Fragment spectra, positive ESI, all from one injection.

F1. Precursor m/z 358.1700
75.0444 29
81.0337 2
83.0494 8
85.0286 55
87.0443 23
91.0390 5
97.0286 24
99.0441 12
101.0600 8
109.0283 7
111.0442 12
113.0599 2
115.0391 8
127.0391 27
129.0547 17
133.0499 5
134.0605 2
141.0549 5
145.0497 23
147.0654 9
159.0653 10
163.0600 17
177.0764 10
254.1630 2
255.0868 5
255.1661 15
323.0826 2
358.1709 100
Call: C13H28NO10+; most likely C13H24O10 as [M+NH4]+. No structure assigned. Likely class: Organooxygen compounds. Confidence 0.99. Retention 1.0 min.
Annotated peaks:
  75.0444: C3H7O2+
  83.0494: C5H7O+
  85.0286: C4H5O2+
  87.0443: C4H7O2+
  91.0390: C3H7O3+
  97.0286: C5H5O2+
  99.0441: C5H7O2+
  101.0600: C5H9O2+
  109.0283: C6H5O2+
  111.0442: C6H7O2+
  115.0391: C5H7O3+
  127.0391: C6H7O3+
  129.0547: C6H9O3+
  133.0499: C5H9O4+
  141.0549: C7H9O3+
  145.0497: C6H9O4+
  147.0654: C6H11O4+
  159.0653: C7H11O4+
  163.0600: C6H11O5+
  177.0764: C7H13O5+
  255.0868: C12H15O6+
  358.1709: C13H28NO10+ precursor

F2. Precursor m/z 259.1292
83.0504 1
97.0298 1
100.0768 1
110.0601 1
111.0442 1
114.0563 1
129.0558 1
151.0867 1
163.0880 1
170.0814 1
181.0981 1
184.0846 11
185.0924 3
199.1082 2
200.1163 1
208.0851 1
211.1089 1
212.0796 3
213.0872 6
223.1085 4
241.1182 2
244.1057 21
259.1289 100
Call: C11H19N2O5+; most likely C11H18N2O5 as [M+H]+. No structure assigned. Confidence 0.98. Retention 0.9 min.
Annotated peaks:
  110.0601: C6H8NO+
  111.0442: C6H7O2+
  151.0867: C8H11N2O+
  170.0814: C8H12NO3+ loss of C3H7NO2
  184.0846: C8H12N2O3+•
  185.0924: C8H13N2O3+ loss of C3H6O2
  199.1082: C9H15N2O3+ loss of C2H4O2
  211.1089: C10H15N2O3+ loss of CH4O2
  212.0796: C9H12N2O4+•
  213.0872: C9H13N2O4+ loss of C2H6O
  223.1085: C11H15N2O3+ loss of 2 H2O
  241.1182: C11H17N2O4+ loss of H2O
  244.1057: C10H16N2O5+•
  259.1289: C11H19N2O5+ precursor
Chance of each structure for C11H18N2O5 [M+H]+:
  aplysiapalythine C, CN=C1CC(O)(CO)CC(NCC(=O)O)=C1OC (29%)
  COC1=C(NC=C(O)CO)CC(O)(CO)CC1=N (in silico) (6%)
  other (65%)

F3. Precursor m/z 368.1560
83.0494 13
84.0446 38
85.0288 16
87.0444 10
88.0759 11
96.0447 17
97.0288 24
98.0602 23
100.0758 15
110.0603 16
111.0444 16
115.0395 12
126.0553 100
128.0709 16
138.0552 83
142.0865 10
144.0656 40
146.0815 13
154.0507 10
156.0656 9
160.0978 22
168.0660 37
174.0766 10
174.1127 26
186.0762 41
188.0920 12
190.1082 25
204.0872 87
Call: C14H26NO10+; most likely C14H25NO10 as [M+H]+. No structure assigned. Confidence 0.94. Retention 0.9 min.
Annotated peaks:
  83.0494: C5H7O+
  84.0446: C4H6NO+
  85.0288: C4H5O2+
  87.0444: C4H7O2+
  88.0759: C4H10NO+
  96.0447: C5H6NO+
  97.0288: C5H5O2+
  98.0602: C5H8NO+
  100.0758: C5H10NO+
  110.0603: C6H8NO+
  111.0444: C6H7O2+
  115.0395: C5H7O3+
  126.0553: C6H8NO2+
  128.0709: C6H10NO2+
  138.0552: C7H8NO2+
  142.0865: C7H12NO2+
  144.0656: C6H10NO3+
  146.0815: C6H12NO3+
  154.0507: C7H8NO3+
  156.0656: C7H10NO3+
  160.0978: C7H14NO3+
  168.0660: C8H10NO3+
  174.0766: C7H12NO4+
  174.1127: C8H16NO3+
  186.0762: C8H12NO4+
  188.0920: C8H14NO4+
  190.1082: C8H16NO4+
  204.0872: C8H14NO5+

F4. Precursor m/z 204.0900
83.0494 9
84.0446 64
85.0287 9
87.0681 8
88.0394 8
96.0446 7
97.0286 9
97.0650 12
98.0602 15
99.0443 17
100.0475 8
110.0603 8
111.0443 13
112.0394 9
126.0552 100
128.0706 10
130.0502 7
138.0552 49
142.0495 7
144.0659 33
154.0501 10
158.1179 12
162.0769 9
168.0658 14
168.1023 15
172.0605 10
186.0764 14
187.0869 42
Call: The ion is C8H14NO5+. Confidence 0.92. Retention 1.0 min.
Annotated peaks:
  83.0494: C5H7O+
  84.0446: C4H6NO+
  85.0287: C4H5O2+
  88.0394: C3H6NO2+
  96.0446: C5H6NO+
  97.0286: C5H5O2+
  97.0650: C6H9O+
  98.0602: C5H8NO+
  99.0443: C5H7O2+
  110.0603: C6H8NO+ loss of C2H6O4
  111.0443: C6H7O2+ loss of C2H7NO3
  112.0394: C5H6NO2+ loss of C3H8O3
  126.0552: C6H8NO2+ loss of C2H6O3
  128.0706: C6H10NO2+ loss of C2H4O3
  130.0502: C5H8NO3+ loss of C3H6O2
  138.0552: C7H8NO2+ loss of CH6O3
  142.0495: C6H8NO3+ loss of C2H6O2
  144.0659: C6H10NO3+ loss of C2H4O2
  154.0501: C7H8NO3+ loss of CH6O2
  162.0769: C6H12NO4+ loss of C2H2O
  168.0658: C8H10NO3+ loss of 2 H2O
  172.0605: C7H10NO4+ loss of CH4O
  186.0764: C8H12NO4+ loss of H2O

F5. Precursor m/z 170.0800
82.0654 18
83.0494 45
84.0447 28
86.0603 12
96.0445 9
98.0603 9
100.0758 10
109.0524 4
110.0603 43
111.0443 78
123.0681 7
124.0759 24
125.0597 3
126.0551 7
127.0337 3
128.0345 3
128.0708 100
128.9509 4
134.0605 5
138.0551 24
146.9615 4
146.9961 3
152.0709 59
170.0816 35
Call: The ion is C8H12NO3+. Confidence 0.92. Retention 0.8 min.
Annotated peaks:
  82.0654: C5H8N+ loss of C3H4O3
  83.0494: C5H7O+ loss of C3H5NO2
  84.0447: C4H6NO+ loss of C4H6O2
  86.0603: C4H8NO+ loss of C4H4O2
  96.0445: C5H6NO+ loss of C3H6O2
  98.0603: C5H8NO+ loss of C3H4O2
  100.0758: C5H10NO+ loss of C3H2O2
  110.0603: C6H8NO+ loss of C2H4O2
  111.0443: C6H7O2+ loss of C2H5NO
  124.0759: C7H10NO+ loss of CH2O2
  126.0551: C6H8NO2+ loss of C2H4O
  128.0708: C6H10NO2+ loss of C2H2O
  134.0605: C8H8NO+ loss of 2 H2O
  138.0551: C7H8NO2+ loss of CH4O
  152.0709: C8H10NO2+ loss of H2O
  170.0816: C8H12NO3+ precursor

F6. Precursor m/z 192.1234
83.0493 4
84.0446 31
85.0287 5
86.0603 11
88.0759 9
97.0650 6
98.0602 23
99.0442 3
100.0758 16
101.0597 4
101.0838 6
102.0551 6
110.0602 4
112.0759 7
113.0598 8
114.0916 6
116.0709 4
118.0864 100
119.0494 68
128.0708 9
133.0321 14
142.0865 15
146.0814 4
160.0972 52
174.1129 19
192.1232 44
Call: The ion is C8H18NO4+. Confidence 1.00. Retention 0.9 min.
Annotated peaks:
  83.0493: C5H7O+
  84.0446: C4H6NO+
  85.0287: C4H5O2+
  86.0603: C4H8NO+
  88.0759: C4H10NO+
  97.0650: C6H9O+ loss of C2H9NO3
  98.0602: C5H8NO+ loss of C3H10O3
  100.0758: C5H10NO+ loss of C3H8O3
  101.0597: C5H9O2+ loss of C3H9NO2
  102.0551: C4H8NO2+ loss of C4H10O2
  110.0602: C6H8NO+ loss of C2H10O3
  112.0759: C6H10NO+ loss of C2H8O3
  113.0598: C6H9O2+ loss of C2H9NO2
  114.0916: C6H12NO+ loss of C2H6O3
  118.0864: C5H12NO2+ loss of C3H6O2
  128.0708: C6H10NO2+ loss of C2H8O2
  142.0865: C7H12NO2+ loss of CH6O2
  160.0972: C7H14NO3+ loss of CH4O
  174.1129: C8H16NO3+ loss of H2O
  192.1232: C8H18NO4+ precursor

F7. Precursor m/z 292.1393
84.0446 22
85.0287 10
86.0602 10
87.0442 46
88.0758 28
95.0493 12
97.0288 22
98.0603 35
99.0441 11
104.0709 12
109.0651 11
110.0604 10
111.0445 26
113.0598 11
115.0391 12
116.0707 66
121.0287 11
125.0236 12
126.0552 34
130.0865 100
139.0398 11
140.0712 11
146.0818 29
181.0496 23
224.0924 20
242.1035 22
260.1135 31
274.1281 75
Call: The ion is C12H22NO7+. Confidence 0.99. Retention 0.9 min.
Annotated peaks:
  84.0446: C4H6NO+
  85.0287: C4H5O2+
  86.0602: C4H8NO+
  87.0442: C4H7O2+
  88.0758: C4H10NO+
  95.0493: C6H7O+
  97.0288: C5H5O2+
  98.0603: C5H8NO+
  99.0441: C5H7O2+
  104.0709: C4H10NO2+
  109.0651: C7H9O+
  110.0604: C6H8NO+
  111.0445: C6H7O2+
  113.0598: C6H9O2+
  115.0391: C5H7O3+
  116.0707: C5H10NO2+
  121.0287: C7H5O2+
  125.0236: C6H5O3+
  126.0552: C6H8NO2+
  130.0865: C6H12NO2+
  139.0398: C7H7O3+
  140.0712: C7H10NO2+
  146.0818: C6H12NO3+
  181.0496: C9H9O4+
  224.0924: C11H14NO4+ loss of CH8O3
  242.1035: C11H16NO5+ loss of CH6O2
  260.1135: C11H18NO6+ loss of CH4O
  274.1281: C12H20NO6+ loss of H2O

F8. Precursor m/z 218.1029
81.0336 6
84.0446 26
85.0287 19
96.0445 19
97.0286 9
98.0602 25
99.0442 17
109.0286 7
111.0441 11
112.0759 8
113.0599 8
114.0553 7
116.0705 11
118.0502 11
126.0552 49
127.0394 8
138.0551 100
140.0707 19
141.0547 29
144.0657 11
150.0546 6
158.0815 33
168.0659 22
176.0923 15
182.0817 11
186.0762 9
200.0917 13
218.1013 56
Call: The ion is C9H16NO5+. Confidence 1.00. Retention 0.9 min.
Annotated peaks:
  81.0336: C5H5O+
  84.0446: C4H6NO+
  85.0287: C4H5O2+
  96.0445: C5H6NO+
  97.0286: C5H5O2+
  98.0602: C5H8NO+
  99.0442: C5H7O2+
  109.0286: C6H5O2+
  111.0441: C6H7O2+
  112.0759: C6H10NO+
  113.0599: C6H9O2+
  114.0553: C5H8NO2+
  116.0705: C5H10NO2+
  118.0502: C4H8NO3+
  126.0552: C6H8NO2+ loss of C3H8O3
  127.0394: C6H7O3+ loss of C3H9NO2
  138.0551: C7H8NO2+ loss of C2H8O3
  140.0707: C7H10NO2+ loss of C2H6O3
  141.0547: C7H9O3+ loss of C2H7NO2
  144.0657: C6H10NO3+ loss of C3H6O2
  150.0546: C8H8NO2+ loss of CH8O3
  158.0815: C7H12NO3+ loss of C2H4O2
  168.0659: C8H10NO3+ loss of CH6O2
  176.0923: C7H14NO4+ loss of C2H2O
  182.0817: C9H12NO3+ loss of 2 H2O
  186.0762: C8H12NO4+ loss of CH4O
  200.0917: C9H14NO4+ loss of H2O
  218.1013: C9H16NO5+ precursor

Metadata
Source given for the study: environmental samples
Acquired on: Q Exactive
Preparation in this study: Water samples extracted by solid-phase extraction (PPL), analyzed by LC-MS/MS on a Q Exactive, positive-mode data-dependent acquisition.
Sample: extract: solid-phase extraction (PPL); material: reef seawater dissolved organic matter (PPL extract); setting: coral reef, Moorea
Title: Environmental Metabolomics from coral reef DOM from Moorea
